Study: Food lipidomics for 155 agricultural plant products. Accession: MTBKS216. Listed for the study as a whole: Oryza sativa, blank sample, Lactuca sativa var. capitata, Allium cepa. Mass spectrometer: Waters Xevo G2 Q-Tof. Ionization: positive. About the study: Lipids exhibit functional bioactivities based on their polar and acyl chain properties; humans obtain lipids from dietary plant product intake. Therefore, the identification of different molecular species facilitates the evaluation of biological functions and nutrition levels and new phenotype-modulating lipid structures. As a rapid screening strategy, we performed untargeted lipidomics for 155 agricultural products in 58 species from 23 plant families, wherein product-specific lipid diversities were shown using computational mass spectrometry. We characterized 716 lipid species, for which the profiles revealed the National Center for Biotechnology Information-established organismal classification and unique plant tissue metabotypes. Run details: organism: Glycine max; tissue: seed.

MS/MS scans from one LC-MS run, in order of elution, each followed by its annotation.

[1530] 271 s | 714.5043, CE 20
strong (over 25%):
600.4995 [C38H66NO4+ (CH7O4P lost)]; 599.5020
weak (up to 25%):
601.5082; 598.5034; 598.4703; 597.4958; 263.2074; 245.2264 [C18H29+]; 175.1537; 161.1277; 155.0083; 109.1019 [C8H13+]
Interpretation: Composition C39H73NO8P+; not identified further. Class: Glycerophospholipids. (p = 0.93)

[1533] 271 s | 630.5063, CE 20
strong (over 25%):
596.4694 [C38H62NO4+ (CH6O lost)]; 595.4695 [C39H63O4+ (H2O + NH3 lost)]; 335.2578 [C21H35O3+]; 261.2187
weak (up to 25%):
336.2639; 317.2482 [C21H33O2+]; 147.1167 [C11H15+]; 145.1027; 135.1176; 133.1014 [C10H13+]; 121.1013; 119.0858 [C9H11+]; 109.1004 [C8H13+]; 107.0867
Interpretation: Composition C39H68NO5+; not identified further. Class: Glycerolipids. (p = 0.98)

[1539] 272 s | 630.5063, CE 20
strong (over 25%):
596.4769 [C39H64O4+•]; 595.4675; 335.2586 [C21H35O3+]
weak (up to 25%):
613.4823 [C39H65O5+ (NH3 lost)]; 261.2252; 159.1159 [C12H15+]; 149.1331 [C11H17+]; 147.1159 [C11H15+]; 135.1179; 133.1033; 121.1018; 119.0857 [C9H11+]; 109.1021 [C8H13+]; 107.0898
Interpretation: Fragments are those of a diacylglycerol. Mass fits DG 18:3_18:3, C39H64O5, as [M+NH4]+.
